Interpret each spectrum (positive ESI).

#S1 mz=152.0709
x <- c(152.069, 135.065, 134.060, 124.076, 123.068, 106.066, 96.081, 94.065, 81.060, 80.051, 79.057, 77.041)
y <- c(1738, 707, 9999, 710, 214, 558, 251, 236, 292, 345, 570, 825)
label <- c(NA, NA, "C8H8NO+ loss of H2O", "C7H10NO+ loss of CO", NA, "C7H8N+ loss of CH2O2", NA, NA, NA, NA, NA, "C6H5+ loss of C2H5NO2")
Which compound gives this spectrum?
Ion formula C8H10NO2+; adduct and structure open. Estimated probability 1.00.

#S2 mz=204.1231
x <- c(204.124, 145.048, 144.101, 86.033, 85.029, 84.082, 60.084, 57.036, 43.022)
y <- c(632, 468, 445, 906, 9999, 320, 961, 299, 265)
label <- c("C9H18NO4+ (precursor)", NA, "C7H14NO2+ loss of C2H4O2", NA, "C4H5O2+ acylcarnitine marker", "C5H10N+", NA, NA, NA)
Annotation?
[M+H]+ of Acetylcarnitine (C9H17NO4); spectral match. C[N+](C)(C)CC(CC(=O)[O-])OC(C)=O Shorthand CAR 2:0. Class: Lipids and lipid-like molecules / Fatty Acyls. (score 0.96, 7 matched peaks).

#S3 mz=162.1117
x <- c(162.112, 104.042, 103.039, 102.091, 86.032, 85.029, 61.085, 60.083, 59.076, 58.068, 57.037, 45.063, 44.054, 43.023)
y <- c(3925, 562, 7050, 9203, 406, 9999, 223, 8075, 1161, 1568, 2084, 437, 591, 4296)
label <- c("C7H16NO3+ (precursor)", NA, "C4H7O3+ loss of C3H9N", "C5H12NO+ loss of C2H4O2", NA, "C4H5O2+ loss of C3H11NO", NA, "C3H10N+", NA, NA, NA, NA, NA, NA)
What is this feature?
Ion formula C7H16NO3+; adduct and structure open. Estimated probability 1.00.

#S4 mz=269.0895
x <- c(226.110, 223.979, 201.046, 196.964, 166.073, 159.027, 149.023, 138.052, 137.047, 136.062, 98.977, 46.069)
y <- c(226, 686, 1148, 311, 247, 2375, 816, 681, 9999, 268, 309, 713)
label <- c(NA, NA, NA, NA, NA, NA, "C8H5O3+", NA, "C5H5N4O+", NA, NA, NA)
Identity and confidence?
C10H13N4O5+; most likely C10H12N4O5 as [M+H]+. No structure assigned. Class: Purine nucleosides. Estimated probability 0.90.
Chance of each structure for C10H12N4O5 [M+H]+: Allopurinol riboside, OCC1OC(n2ncc3c(O)ncnc32)C(O)C1O, p=0.23 | Inosine, O=c1nc[nH]c2c1ncn2C1OC(CO)C(O)C1O, p=0.05 | 2-(6-hydroxypurin-9-yl)oxane-3,4,5-triol, Oc1ncnc2c1ncn2C1OCC(O)C(O)C1O, p=0.04 | other, p=0.68

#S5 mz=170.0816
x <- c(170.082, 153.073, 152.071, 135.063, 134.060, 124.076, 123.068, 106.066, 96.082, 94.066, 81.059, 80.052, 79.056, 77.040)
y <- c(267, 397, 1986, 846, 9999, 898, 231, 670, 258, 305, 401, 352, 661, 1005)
label <- c("C8H12NO3+ (precursor)", NA, "C8H10NO2+ loss of H2O", NA, "C8H8NO+ loss of 2 H2O", "C7H10NO+ loss of CH2O2", NA, "C7H8N+ loss of CH2O2 + H2O", "C6H10N+ loss of C2H2O3", "C6H8N+ loss of C2H4O3", NA, NA, "C6H7+ loss of C2H5NO3", "C6H5+ loss of C2H7NO3")
Annotation?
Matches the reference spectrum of pyridoxine. Formula C8H11NO3, ion [M+H]+, structure Cc1ncc(CO)c(CO)c1O. Compound class: Organoheterocyclic compounds > Pyridines and derivatives. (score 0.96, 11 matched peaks).

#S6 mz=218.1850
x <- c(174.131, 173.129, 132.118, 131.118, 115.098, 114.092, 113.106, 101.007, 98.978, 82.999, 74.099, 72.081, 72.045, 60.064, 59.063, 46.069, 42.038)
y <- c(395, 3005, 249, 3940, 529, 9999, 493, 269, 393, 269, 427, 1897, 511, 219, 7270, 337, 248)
label <- c(NA, "C8H17N2O2+ loss of C2H7N", NA, "C6H15N2O+ loss of C4H9NO", NA, "C6H12NO+", "C6H13N2+", NA, NA, NA, NA, "C4H10N+", "C3H6NO+", NA, NA, NA, NA)
Identity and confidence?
Ion formula C10H24N3O2+; adduct and structure open. Estimated probability 0.99.
Chance of each structure for C10H20N2O2 [M+NH4]+: N-(4-acetamidobutyl)butanamide, CCCC(=O)NCCCCNC(C)=O (in silico), p=0.18 | other, p=0.82

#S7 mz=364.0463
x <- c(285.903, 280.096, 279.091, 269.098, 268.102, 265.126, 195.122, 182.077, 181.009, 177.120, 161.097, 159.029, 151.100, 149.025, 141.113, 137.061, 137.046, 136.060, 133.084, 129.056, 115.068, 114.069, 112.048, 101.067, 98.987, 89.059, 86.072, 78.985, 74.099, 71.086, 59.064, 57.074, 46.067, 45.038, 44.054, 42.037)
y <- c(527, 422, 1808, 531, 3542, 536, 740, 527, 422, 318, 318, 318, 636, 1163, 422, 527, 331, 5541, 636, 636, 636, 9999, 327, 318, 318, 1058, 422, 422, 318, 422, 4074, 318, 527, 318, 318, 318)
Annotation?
Unknown.

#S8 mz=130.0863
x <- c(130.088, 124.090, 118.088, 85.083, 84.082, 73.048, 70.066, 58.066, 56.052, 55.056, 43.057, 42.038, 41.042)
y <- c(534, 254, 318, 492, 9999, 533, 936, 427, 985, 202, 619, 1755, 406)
label <- c("C6H12NO2+ (precursor)", NA, NA, NA, "C5H10N+ loss of CH2O2", NA, "C4H8N+ loss of C2H4O2", "C3H8N+ loss of C3H4O2", NA, NA, NA, NA, NA)
Annotation?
C6H12NO2+; most likely C6H11NO2 as [M+H]+. No structure assigned. Class: Carboxylic acids and derivatives. Estimated probability 0.92.

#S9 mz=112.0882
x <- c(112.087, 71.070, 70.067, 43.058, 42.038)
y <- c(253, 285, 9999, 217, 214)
label <- c("C5H10N3+ (precursor)", NA, "C4H8N+ loss of CH2N2", NA, NA)
What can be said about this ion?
C5H10N3+; most likely C5H9N3 as [M+H]+. No structure assigned. Estimated probability 0.98.
Chance of each structure for C5H9N3 [M+H]+: 2,5-dihydropyrrole-1-carboximidamide, N=C(N)N1CC=CC1, p=0.16 | 6-methyl-4,5-dihydropyrimidin-2-amine, CC1=NC(N)=NCC1, p=0.06 | other, p=0.78

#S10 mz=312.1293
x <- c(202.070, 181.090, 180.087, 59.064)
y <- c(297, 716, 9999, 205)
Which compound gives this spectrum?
N2,N2-Dimethylguanosine, C12H17N5O5, [M+H]+, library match (level 2). SMILES CN(C)c1nc(=O)c2ncn(C3OC(CO)C(O)C3O)c2[nH]1. (Purine nucleosides).

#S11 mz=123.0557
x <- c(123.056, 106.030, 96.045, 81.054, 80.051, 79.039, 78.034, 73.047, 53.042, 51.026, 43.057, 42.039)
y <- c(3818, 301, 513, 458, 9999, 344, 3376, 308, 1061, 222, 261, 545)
label <- c("C6H7N2O+ (precursor)", "C6H4NO+ loss of NH3", "C5H6NO+ loss of HCN", NA, "C5H6N+ loss of HNCO", NA, "C5H4N+ loss of CH3NO", NA, NA, NA, NA, NA)
What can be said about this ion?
[M+H]+, C6H6N2O, NC(=O)c1cccnc1, Nicotinamide [level 2]. Belongs to Organoheterocyclic compounds / Pyridines and derivatives. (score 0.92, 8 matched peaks).

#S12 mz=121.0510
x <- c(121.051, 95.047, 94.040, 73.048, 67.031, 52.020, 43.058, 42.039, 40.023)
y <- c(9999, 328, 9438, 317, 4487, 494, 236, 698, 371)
label <- c("C5H5N4+ (precursor)", NA, "C4H4N3+ loss of HCN", NA, NA, NA, NA, NA, NA)
Identity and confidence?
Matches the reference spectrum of Purine. Formula C5H4N4, ion [M+H]+, structure c1ncc2nc[nH]c2n1. Compound class: Imidazopyrimidines. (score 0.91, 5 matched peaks).
